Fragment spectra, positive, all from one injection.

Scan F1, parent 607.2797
58.0654 12 C3H8N+
81.9289 7
102.8935 6
121.0651 7 C8H9O+
148.0750 7 C9H10NO+
162.0914 8 C10H12NO+
174.0913 57 C11H12NO+
176.1070 14 C11H14NO+
213.0910 28 C14H13O2+
220.0826 10
227.1063 27 C15H15O2+
239.1092 7
251.1069 6 C17H15O2+
253.1216 6 C17H17O2+
264.0776 8
278.1207 8
293.1047 7
334.1060 8
338.1358 9
365.1492 100 C21H21N2O4+
591.2472 9 C36H35N2O6+ (CH4 lost)
607.2780 8 precursor
Result: [M+H]+ of C37H38N2O6: Cepharanthine, COc1ccc2cc1Oc1ccc(cc1)CC1c3c(cc4c(c3Oc3cc5c(cc3OC)CCN(C)C5C2)OCO4)CCN1C, or an isomer much like it. Likely class: Organooxygen compounds. (p = 0.97). Retention 8.6 min.
Chance of each structure for C37H38N2O6 [M+H]+: Cepharanthine, COc1ccc2cc1Oc1ccc(cc1)CC1c3c(cc4c(c3Oc3cc5c(cc3OC)CCN(C)C5C2)OCO4)CCN1C: 46%; COc1ccc2cc1Oc1ccc(cc1)CC1c3cc(c(OC)cc3CCN1C)Oc1c3c(cc4c1C(C2)N(C)CC4)OCO3: 14%; COc1ccc2cc1Oc1ccc(cc1)CC1c3cc4c(c(c3CCN1C)Oc1cc3c(cc1OC)C(C2)N(C)CC3)OCO4: 3%; none of these: 37%

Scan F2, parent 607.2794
55.8898 4
58.0652 10
121.0362 5
174.0910 19 C11H12NO+
191.0936 6
213.0905 6
221.1811 5
227.1067 6 C15H15O2+
233.0624 5
264.0787 5
304.2329 5
304.2651 6
319.1216 4
365.1485 40
400.1897 7
533.1961 10 C34H29O6+ (C3H10N2 lost)
564.2382 61 C35H34NO6+ (C2H5N lost)
576.2393 57 C36H34NO6+ (CH5N lost)
607.2810 100 precursor
Result: [M+H]+ of C37H38N2O6. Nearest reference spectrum Cepharanthine, COc1ccc2cc1Oc1ccc(cc1)CC1c3c(cc4c(c3Oc3cc5c(cc3OC)CCN(C)C5C2)OCO4)CCN1C; the fit is partial, so an isomer is as likely. (Organooxygen compounds). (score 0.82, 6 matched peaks). Retention 8.6 min.

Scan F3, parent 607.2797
115.0628 6
174.0905 8 C11H12NO+
191.0926 7
208.7798 6
304.2487 11
365.1508 41
372.7177 6
533.1954 10 C34H29O6+ (C3H10N2 lost)
564.2361 44 C35H34NO6+ (C2H5N lost)
576.2404 41
578.2591 6
607.2798 100 precursor
Result: Level 2: Cepharanthine | C37H38N2O6 | [M+H]+ | c12cc3c(c4c1C(Cc1ccc(cc1)Oc1cc(ccc1OC)CC1c5cc(c(OC)cc5CCN1C)O4)N(C)CC2)OCO3. Class: Organic oxygen compounds > Organooxygen compounds. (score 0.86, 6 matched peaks). Retention 8.6 min.

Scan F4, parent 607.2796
55.9565 6
79.0543 6 C6H7+
91.0544 26 C7H7+
141.0693 7 C11H9+
145.0650 6 C10H9O+
146.0968 41 C10H12N+
148.0748 10 C9H10NO+
160.0754 13 C10H10NO+
162.0908 14 C10H12NO+
174.0911 100 C11H12NO+
190.0864 7 C11H12NO2+
195.0804 8 C14H11O+
211.0757 7 C14H11O2+
213.0908 8 C14H13O2+
293.1045 10
304.0966 8 C19H14NO3+
306.1113 11
322.1066 8 C19H16NO4+
333.1216 9
338.1371 7
452.2221 7 C30H30NO3+
597.8054 6
Result: [M+H]+ of C37H38N2O6: Cepharanthine, COc1ccc2cc1Oc1ccc(cc1)CC1c3c(cc4c(c3Oc3cc5c(cc3OC)CCN(C)C5C2)OCO4)CCN1C, or an isomer much like it. Likely class: Organooxygen compounds. (p = 0.92). Retention 8.6 min.
Chance of each structure for C37H38N2O6 [M+H]+: Cepharanthine, COc1ccc2cc1Oc1ccc(cc1)CC1c3c(cc4c(c3Oc3cc5c(cc3OC)CCN(C)C5C2)OCO4)CCN1C: 19%; COc1ccc2cc1Oc1ccc(cc1)CC1c3cc(c(OC)cc3CCN1C)Oc1c3c(cc4c1C(C2)N(C)CC4)OCO3: 16%; COc1cc2ccc1Oc1cccc(c1)CC1c3c(cc4c(c3Oc3cc5c(cc3OC)CCN(C)C5C2)OCO4)CCN1C: 14%; COc1ccc2cc1Oc1cccc(c1)CC1c3c(cc4c(c3Oc3cc5c(cc3OC)CCN(C)C5C2)OCO4)CCN1C: 5%; COc1cc2ccc1Oc1ccc(cc1)CC1c3c(cc4c(c3Oc3cc5c(cc3OC)CCN(C)C5C2)OCO4)CCN1C: 3%; none of these: 43%

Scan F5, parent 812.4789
59.0494 4
72.0808 51 C4H10N+
88.0760 4
92.9802 3
98.0964 29 C6H12N+
113.0599 7 C6H9O2+
116.0705 40 C5H10NO2+
116.1069 100 C6H14NO+
158.1174 84 C8H16NO2+
220.0811 7
299.1504 17
543.3176 5
623.3413 62
655.3685 64 C35H51N4O8+
793.4854 4
Result: Putatively Telithromycin (C43H65N5O10, [M+H]+): CCC1OC(=O)C(C)C(=O)C(C)C(OC2OC(C)CC(N(C)C)C2O)C(C)(OC)CC(C)C(=O)C(C)C2N(CCCCn3cnc(-c4cccnc4)c3)C(=O)OC12C Isomers are not excluded. Belongs to Organic oxygen compounds > Organooxygen compounds. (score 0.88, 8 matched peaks). Retention 8.6 min.

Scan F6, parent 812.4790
57.0575 6
59.0492 5 C3H7O+
70.0650 5 C4H8N+
72.0808 100 C4H10N+
83.0494 4
84.0807 11 C5H10N+
87.0438 3 C4H7O2+
88.0756 15 C4H10NO+
98.0966 47 C6H12N+
112.0395 4 C5H6NO2+
116.0704 5 C5H10NO2+
116.1070 13 C6H14NO+
123.0802 13 C8H11O+
146.0715 4 C8H8N3+
200.1189 3
220.0650 4
250.1224 3
Result: C43H65N5O10, [M+H]+: Telithromycin or an isomer (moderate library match). CCC1OC(=O)C(C)C(=O)C(C)C(OC2OC(C)CC(N(C)C)C2O)C(C)(OC)CC(C)C(=O)C(C)C2N(CCCCn3cnc(-c4cccnc4)c3)C(=O)OC12C. Compound class: Organic oxygen compounds > Organooxygen compounds. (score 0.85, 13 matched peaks). Retention 8.6 min.

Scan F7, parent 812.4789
72.0808 54 C4H10N+
87.1235 4
88.0760 4
98.0963 38 C6H12N+
100.0763 4
113.0598 15 C6H9O2+
116.0705 43 C5H10NO2+
116.1069 100 C6H14NO+
158.1175 85 C8H16NO2+
220.0740 5
299.1509 16
305.1762 5
430.9569 3
543.3187 4
605.3373 4
611.0980 3
623.3436 65 C34H47N4O7+
655.3682 55 C35H51N4O8+
Result: Telithromycin, C43H65N5O10, [M+H]+, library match (level 2). SMILES O=C1C(C)CC(C)(OC)C(OC2OC(C)CC(N(C)C)C2O)C(C)C(=O)C(C)C(=O)OC(CC)C2(C)OC(=O)N(CCCCn3cnc(-c4cccnc4)c3)C2C1C No standard was run, so an isomer is possible. Class: Organooxygen compounds. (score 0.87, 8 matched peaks). Retention 8.6 min.

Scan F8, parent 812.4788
72.0808 43 C4H10N+
87.0437 5
98.0964 30 C6H12N+
113.0600 9 C6H9O2+
116.0707 37 C5H10NO2+
116.1069 100 C6H14NO+
158.1175 68 C8H16NO2+
299.1514 16
305.1749 3
543.3147 4
623.3430 62 C34H47N4O7+
637.3561 4
655.3679 49 C35H51N4O8+
Result: Putatively Telithromycin (C43H65N5O10, [M+H]+): CCC1OC(=O)C(C)C(=O)C(C)C(OC2OC(C)CC(N(C)C)C2O)C(C)(OC)CC(C)C(=O)C(C)C2N(CCCCn3cnc(-c4cccnc4)c3)C(=O)OC12C Regioisomers cannot be ruled out by MS2. Belongs to Organic oxygen compounds / Organooxygen compounds. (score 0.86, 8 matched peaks). Retention 8.6 min.

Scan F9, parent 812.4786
65.8881 4
72.0808 58 C4H10N+
75.1052 4
87.0440 5
93.0862 4
98.0964 36 C6H12N+
113.0597 9 C6H9O2+
116.0703 39 C5H10NO2+
116.1068 100 C6H14NO+
158.1173 85 C8H16NO2+
164.0199 5
220.0844 5
222.7635 6
258.2132 5
289.7029 5
299.1505 10
479.5298 5
543.3117 6
623.3422 84 C34H47N4O7+
655.3696 74 C35H51N4O8+
Result: Formula C43H65N5O10, ion [M+H]+. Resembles Telithromycin (CCC1OC(=O)C(C)C(=O)C(C)C(OC2OC(C)CC(N(C)C)C2O)C(C)(OC)CC(C)C(=O)C(C)C2N(CCCCn3cnc(-c4cccnc4)c3)C(=O)OC12C) but not peak for peak; possibly an isomer. Belongs to Organic oxygen compounds > Organooxygen compounds. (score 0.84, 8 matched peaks). Retention 8.6 min.

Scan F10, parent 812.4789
57.0574 7
59.0494 5 C3H7O+
67.0538 4 C5H7+
70.0649 5 C4H8N+
72.0808 100 C4H10N+
73.0521 6
75.0249 4
84.0807 7 C5H10N+
87.0441 9 C4H7O2+
88.0754 6 C4H10NO+
88.9232 4
98.0965 42 C6H12N+
107.0859 4
112.0394 6 C5H6NO2+
116.0703 9 C5H10NO2+
116.1070 8 C6H14NO+
123.0801 18 C8H11O+
146.0707 6 C8H8N3+
183.2189 4
220.0835 4
239.1505 4
516.2116 4
Result: Tentative: Telithromycin (C43H65N5O10, [M+H]+), CCC1OC(=O)C(C)C(=O)C(C)C(OC2OC(C)CC(N(C)C)C2O)C(C)(OC)CC(C)C(=O)C(C)C2N(CCCCn3cnc(-c4cccnc4)c3)C(=O)OC12C, or a close isomer. Class: Organic oxygen compounds / Organooxygen compounds. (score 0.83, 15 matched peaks). Retention 8.6 min.

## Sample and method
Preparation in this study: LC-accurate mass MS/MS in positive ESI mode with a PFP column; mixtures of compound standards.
This injection: material: mixture of reference compounds (metabolites and exposome chemicals); method: positive ESI, PFP column; run type: standard
Title: 2022 CASMI Contest - Raw Data
Keywords: CASMI Metabolomics
